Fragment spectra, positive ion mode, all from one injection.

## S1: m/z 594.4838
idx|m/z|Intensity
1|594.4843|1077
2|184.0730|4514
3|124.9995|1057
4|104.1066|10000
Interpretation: Ion formula C32H69NO6P+; adduct and structure open. Class: Glycerophospholipids. It comes off at 49.4 min.
Annotated peaks: 104.1066 = C5H14NO+ | 124.9995 = C2H6O4P+ | 184.0730 = C5H15NO4P+ | 594.4843 = C32H69NO6P+ precursor

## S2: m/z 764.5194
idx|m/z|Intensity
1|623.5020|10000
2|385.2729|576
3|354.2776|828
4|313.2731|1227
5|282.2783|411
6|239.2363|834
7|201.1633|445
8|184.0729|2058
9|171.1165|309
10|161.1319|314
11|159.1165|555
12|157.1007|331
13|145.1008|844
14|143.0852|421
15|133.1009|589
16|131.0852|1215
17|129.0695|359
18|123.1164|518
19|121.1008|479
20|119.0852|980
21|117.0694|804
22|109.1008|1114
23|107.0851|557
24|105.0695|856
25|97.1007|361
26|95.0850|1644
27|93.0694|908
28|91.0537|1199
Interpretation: Ion formula C43H75NO8P+; adduct and structure open. Class: Glycerophospholipids. It comes off at 53.8 min.
Annotated peaks: 91.0537 = C7H7+ | 93.0694 = C7H9+ | 95.0850 = C7H11+ | 105.0695 = C8H9+ | 107.0851 = C8H11+ | 109.1008 = C8H13+ | 117.0694 = C9H9+ | 119.0852 = C9H11+ | 121.1008 = C9H13+ | 123.1164 = C9H15+ | 131.0852 = C10H11+ | 133.1009 = C10H13+ | 143.0852 = C11H11+ | 145.1008 = C11H13+ | 159.1165 = C12H15+ | 184.0729 = C5H15NO4P+ | 201.1633 = C15H21+ | 239.2363 = C16H31O+ | 282.2783 = C18H36NO+ | 313.2731 = C19H37O3+ | 354.2776 = C24H36NO+ | 385.2729 = C25H37O3+ | 623.5020 = C41H67O4+

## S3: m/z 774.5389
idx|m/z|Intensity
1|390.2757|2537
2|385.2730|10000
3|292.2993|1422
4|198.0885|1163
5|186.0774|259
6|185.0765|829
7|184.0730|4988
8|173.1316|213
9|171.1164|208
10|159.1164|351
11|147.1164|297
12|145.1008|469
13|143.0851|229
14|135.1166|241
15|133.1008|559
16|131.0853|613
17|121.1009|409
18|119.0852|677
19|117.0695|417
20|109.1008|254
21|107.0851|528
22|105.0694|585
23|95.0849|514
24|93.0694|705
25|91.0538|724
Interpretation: Ion formula C45H77NO7P+; adduct and structure open. Class: Glycerophospholipids. It comes off at 55.8 min.
Annotated peaks: 91.0538 = C7H7+ | 93.0694 = C7H9+ | 95.0849 = C7H11+ | 105.0694 = C8H9+ | 107.0851 = C8H11+ | 117.0695 = C9H9+ | 119.0852 = C9H11+ | 121.1009 = C9H13+ | 131.0853 = C10H11+ | 133.1008 = C10H13+ | 145.1008 = C11H13+ | 184.0730 = C5H15NO4P+ | 198.0885 = C6H17NO4P+ | 292.2993 = C20H38N+ | 385.2730 = C25H37O3+ | 390.2757 = C20H41NO4P+

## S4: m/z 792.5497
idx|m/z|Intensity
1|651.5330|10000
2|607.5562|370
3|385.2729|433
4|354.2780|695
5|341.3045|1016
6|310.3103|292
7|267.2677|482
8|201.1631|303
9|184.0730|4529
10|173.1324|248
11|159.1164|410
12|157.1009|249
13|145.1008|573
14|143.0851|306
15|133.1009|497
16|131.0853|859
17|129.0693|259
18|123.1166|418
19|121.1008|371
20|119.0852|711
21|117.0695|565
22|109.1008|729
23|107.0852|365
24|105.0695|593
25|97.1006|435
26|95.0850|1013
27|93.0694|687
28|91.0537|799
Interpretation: Ion formula C45H79NO8P+; adduct and structure open. Class: Glycerophospholipids. It comes off at 56.8 min.
Annotated peaks: 91.0537 = C7H7+ | 93.0694 = C7H9+ | 95.0850 = C7H11+ | 97.1006 = C7H13+ | 105.0695 = C8H9+ | 109.1008 = C8H13+ | 117.0695 = C9H9+ | 119.0852 = C9H11+ | 123.1166 = C9H15+ | 131.0853 = C10H11+ | 133.1009 = C10H13+ | 145.1008 = C11H13+ | 159.1164 = C12H15+ | 184.0730 = C5H15NO4P+ | 267.2677 = C18H35O+ | 341.3045 = C21H41O3+ | 354.2780 = C24H36NO+ | 385.2729 = C25H37O3+ | 651.5330 = C43H71O4+

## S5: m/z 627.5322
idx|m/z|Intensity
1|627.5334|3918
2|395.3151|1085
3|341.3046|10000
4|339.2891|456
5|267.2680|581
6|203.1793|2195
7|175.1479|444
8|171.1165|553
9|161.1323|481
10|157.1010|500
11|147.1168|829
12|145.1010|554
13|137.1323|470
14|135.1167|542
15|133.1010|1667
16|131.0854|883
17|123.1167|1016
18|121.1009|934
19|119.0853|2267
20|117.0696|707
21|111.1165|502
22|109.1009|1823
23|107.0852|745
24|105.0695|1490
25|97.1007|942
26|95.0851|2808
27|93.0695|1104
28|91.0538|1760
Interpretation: Ion formula C41H71O4+; adduct and structure open. Class: Glycerolipids. It comes off at 57.4 min.
Annotated peaks: 91.0538 = C7H7+ | 93.0695 = C7H9+ | 95.0851 = C7H11+ | 97.1007 = C7H13+ | 105.0695 = C8H9+ | 107.0852 = C8H11+ | 109.1009 = C8H13+ | 111.1165 = C8H15+ | 117.0696 = C9H9+ | 119.0853 = C9H11+ | 121.1009 = C9H13+ | 123.1167 = C9H15+ | 131.0854 = C10H11+ | 133.1010 = C10H13+ | 135.1167 = C10H15+ | 137.1323 = C10H17+ | 145.1010 = C11H13+ | 147.1168 = C11H15+ | 157.1010 = C12H13+ | 161.1323 = C12H17+ | 171.1165 = C13H15+ | 175.1479 = C13H19+ | 203.1793 = C15H23+ | 267.2680 = C18H35O+ | 339.2891 = C21H39O3+ | 341.3046 = C21H41O3+ | 395.3151 = C24H43O4+ | 627.5334 = C41H71O4+ precursor

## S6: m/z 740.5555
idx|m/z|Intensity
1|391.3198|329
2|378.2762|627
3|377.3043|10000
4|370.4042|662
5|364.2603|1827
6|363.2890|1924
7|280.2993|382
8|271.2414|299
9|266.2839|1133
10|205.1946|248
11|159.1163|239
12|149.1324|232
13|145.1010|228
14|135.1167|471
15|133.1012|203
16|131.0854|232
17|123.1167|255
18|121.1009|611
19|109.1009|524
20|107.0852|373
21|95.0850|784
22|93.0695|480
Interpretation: Ion formula C42H79NO7P+; adduct and structure open. Class: Glycerophospholipids. It comes off at 59.0 min.
Annotated peaks: 93.0695 = C7H9+ | 95.0850 = C7H11+ | 109.1009 = C8H13+ | 121.1009 = C9H13+ | 135.1167 = C10H15+ | 266.2839 = C18H36N+ | 363.2890 = C23H39O3+ | 364.2603 = C18H39NO4P+ | 370.4042 = C24H52NO+ | 377.3043 = C24H41O3+ | 378.2762 = C19H41NO4P+

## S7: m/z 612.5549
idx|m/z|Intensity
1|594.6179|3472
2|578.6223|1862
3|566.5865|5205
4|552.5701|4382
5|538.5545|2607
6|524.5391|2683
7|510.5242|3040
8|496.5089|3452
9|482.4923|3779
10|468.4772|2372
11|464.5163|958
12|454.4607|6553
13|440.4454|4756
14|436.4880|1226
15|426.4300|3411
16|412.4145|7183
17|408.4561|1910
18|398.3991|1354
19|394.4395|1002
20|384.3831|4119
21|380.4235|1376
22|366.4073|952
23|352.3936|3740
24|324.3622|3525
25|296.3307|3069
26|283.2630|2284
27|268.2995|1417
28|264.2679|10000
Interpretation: Ion formula C37H74NO5+; adduct and structure open. It comes off at 62.1 min.
Annotated peaks: 264.2679 = C18H34N+ | 268.2995 = C18H38N+ | 283.2630 = C18H35O2+ | 296.3307 = C20H42N+ | 324.3622 = C22H46N+ | 352.3936 = C24H50N+ | 366.4073 = C25H52N+ | 380.4235 = C26H54N+ | 384.3831 = C24H50NO2+ | 394.4395 = C27H56N+ | 398.3991 = C25H52NO2+ | 408.4561 = C28H58N+ | 412.4145 = C26H54NO2+ | 426.4300 = C27H56NO2+ | 436.4880 = C30H62N+ | 440.4454 = C28H58NO2+ | 454.4607 = C29H60NO2+ | 464.5163 = C32H66N+ | 468.4772 = C30H62NO2+ | 482.4923 = C31H64NO2+ | 496.5089 = C32H66NO2+ | 510.5242 = C33H68NO2+ | 524.5391 = C34H70NO2+ (loss of C3H4O3) | 538.5545 = C35H72NO2+ (loss of C2H2O3)

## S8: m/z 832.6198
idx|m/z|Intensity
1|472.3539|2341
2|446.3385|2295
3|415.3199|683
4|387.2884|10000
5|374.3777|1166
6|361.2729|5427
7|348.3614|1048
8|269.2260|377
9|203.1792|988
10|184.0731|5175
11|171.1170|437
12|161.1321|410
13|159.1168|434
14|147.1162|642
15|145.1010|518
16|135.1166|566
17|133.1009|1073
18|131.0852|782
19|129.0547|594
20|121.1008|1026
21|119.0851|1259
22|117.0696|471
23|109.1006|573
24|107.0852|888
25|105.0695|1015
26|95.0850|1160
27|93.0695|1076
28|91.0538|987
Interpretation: Ion formula C49H87NO7P+; adduct and structure open. Class: Glycerophospholipids. It comes off at 62.3 min.
Annotated peaks: 91.0538 = C7H7+ | 93.0695 = C7H9+ | 95.0850 = C7H11+ | 105.0695 = C8H9+ | 107.0852 = C8H11+ | 109.1006 = C8H13+ | 117.0696 = C9H9+ | 119.0851 = C9H11+ | 121.1008 = C9H13+ | 129.0547 = C6H9O3+ | 131.0852 = C10H11+ | 133.1009 = C10H13+ | 135.1166 = C10H15+ | 145.1010 = C11H13+ | 147.1162 = C11H15+ | 159.1168 = C12H15+ | 161.1321 = C12H17+ | 171.1170 = C13H15+ | 184.0731 = C5H15NO4P+ | 203.1792 = C15H23+ | 348.3614 = C24H46N+ | 361.2729 = C23H37O3+ | 374.3777 = C26H48N+ | 387.2884 = C25H39O3+ | 415.3199 = C27H43O3+ | 446.3385 = C24H49NO4P+ | 472.3539 = C26H51NO4P+

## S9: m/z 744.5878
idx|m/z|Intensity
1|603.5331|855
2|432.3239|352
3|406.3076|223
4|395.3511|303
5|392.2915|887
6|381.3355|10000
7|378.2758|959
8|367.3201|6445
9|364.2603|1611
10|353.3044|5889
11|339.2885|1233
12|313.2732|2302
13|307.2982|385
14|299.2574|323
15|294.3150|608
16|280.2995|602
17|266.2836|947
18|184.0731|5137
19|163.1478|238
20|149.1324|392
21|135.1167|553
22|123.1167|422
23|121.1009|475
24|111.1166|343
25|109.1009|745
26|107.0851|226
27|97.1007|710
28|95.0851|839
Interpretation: Lipid: PC O-34:2 (C42H82NO7P, [M+H]+). It comes off at 62.6 min.
Annotated peaks: 95.0851 = C7H11+ | 97.1007 = C7H13+ | 109.1009 = C8H13+ | 121.1009 = C9H13+ | 123.1167 = C9H15+ | 135.1167 = C10H15+ | 184.0731 = C5H15NO4P+ | 266.2836 = C18H36N+ | 280.2995 = C19H38N+ | 294.3150 = C20H40N+ | 313.2732 = C19H37O3+ | 339.2885 = C21H39O3+ | 353.3044 = C22H41O3+ | 364.2603 = C18H39NO4P+ | 367.3201 = C23H43O3+ | 378.2758 = C19H41NO4P+ | 381.3355 = C24H45O3+ | 392.2915 = C20H43NO4P+ | 603.5331 = C39H71O4+

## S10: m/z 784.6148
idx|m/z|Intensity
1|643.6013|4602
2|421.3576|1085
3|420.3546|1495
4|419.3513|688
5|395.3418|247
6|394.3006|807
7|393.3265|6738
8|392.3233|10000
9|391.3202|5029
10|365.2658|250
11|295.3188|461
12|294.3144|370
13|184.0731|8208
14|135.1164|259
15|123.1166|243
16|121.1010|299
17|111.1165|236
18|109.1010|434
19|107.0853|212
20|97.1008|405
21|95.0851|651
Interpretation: Formula only (level 4): ion C45H87NO7P+; adduct uncertain. It comes off at 62.7 min.
Annotated peaks: 95.0851 = C7H11+ | 97.1008 = C7H13+ | 109.1010 = C8H13+ | 184.0731 = C5H15NO4P+ | 391.3202 = C25H43O3+ | 419.3513 = C27H47O3+ | 643.6013 = C43H79O3+

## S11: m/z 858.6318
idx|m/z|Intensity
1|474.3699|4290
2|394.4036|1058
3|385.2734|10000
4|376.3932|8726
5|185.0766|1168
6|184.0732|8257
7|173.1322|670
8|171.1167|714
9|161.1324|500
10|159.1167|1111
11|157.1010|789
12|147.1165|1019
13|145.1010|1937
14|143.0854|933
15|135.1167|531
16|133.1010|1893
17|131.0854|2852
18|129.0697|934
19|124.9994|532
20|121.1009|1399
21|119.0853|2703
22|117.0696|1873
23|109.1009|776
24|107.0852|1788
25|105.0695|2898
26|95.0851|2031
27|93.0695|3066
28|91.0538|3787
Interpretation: Ion formula C51H89NO7P+; adduct and structure open. Class: Glycerophospholipids. It comes off at 63.7 min.
Annotated peaks: 91.0538 = C7H7+ | 93.0695 = C7H9+ | 95.0851 = C7H11+ | 105.0695 = C8H9+ | 107.0852 = C8H11+ | 109.1009 = C8H13+ | 117.0696 = C9H9+ | 119.0853 = C9H11+ | 121.1009 = C9H13+ | 124.9994 = C2H6O4P+ | 129.0697 = C10H9+ | 131.0854 = C10H11+ | 133.1010 = C10H13+ | 135.1167 = C10H15+ | 143.0854 = C11H11+ | 145.1010 = C11H13+ | 147.1165 = C11H15+ | 157.1010 = C12H13+ | 159.1167 = C12H15+ | 161.1324 = C12H17+ | 171.1167 = C13H15+ | 173.1322 = C13H17+ | 184.0732 = C5H15NO4P+ | 376.3932 = C26H50N+ | 385.2734 = C25H37O3+ | 394.4036 = C26H52NO+ | 474.3699 = C26H53NO4P+

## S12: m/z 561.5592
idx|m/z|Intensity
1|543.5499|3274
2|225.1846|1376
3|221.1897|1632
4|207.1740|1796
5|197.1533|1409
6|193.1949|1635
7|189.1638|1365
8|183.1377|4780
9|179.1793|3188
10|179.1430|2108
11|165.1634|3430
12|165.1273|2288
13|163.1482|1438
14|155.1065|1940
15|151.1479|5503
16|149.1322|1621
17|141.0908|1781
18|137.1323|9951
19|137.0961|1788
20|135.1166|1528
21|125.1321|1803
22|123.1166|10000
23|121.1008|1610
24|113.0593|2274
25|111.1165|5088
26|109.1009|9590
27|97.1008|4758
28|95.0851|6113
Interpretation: Tentative composition C38H73O2+. It comes off at 64.4 min.
Annotated peaks: 95.0851 = C7H11+ | 97.1008 = C7H13+ | 109.1009 = C8H13+ | 111.1165 = C8H15+ | 113.0593 = C6H9O2+ | 121.1008 = C9H13+ | 123.1166 = C9H15+ | 125.1321 = C9H17+ | 135.1166 = C10H15+ | 137.0961 = C9H13O+ | 137.1323 = C10H17+ | 141.0908 = C8H13O2+ | 149.1322 = C11H17+ | 151.1479 = C11H19+ | 155.1065 = C9H15O2+ | 163.1482 = C12H19+ | 165.1273 = C11H17O+ | 165.1634 = C12H21+ | 179.1430 = C12H19O+ | 179.1793 = C13H23+ | 183.1377 = C11H19O2+ | 189.1638 = C14H21+ | 193.1949 = C14H25+ | 197.1533 = C12H21O2+ | 207.1740 = C14H23O+ | 221.1897 = C15H25O+ | 225.1846 = C14H25O2+ | 543.5499 = C38H71O+ (loss of H2O)

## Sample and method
Source: Homo sapiens
Acquired on: LTQ Orbitrap Velos
Material: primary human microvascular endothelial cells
Extract: MPLEx chloroform phase (lipids)
Time: 0 h
Method: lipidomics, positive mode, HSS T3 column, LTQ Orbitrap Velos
Treatment: icMERS-CoV infection
Dataset: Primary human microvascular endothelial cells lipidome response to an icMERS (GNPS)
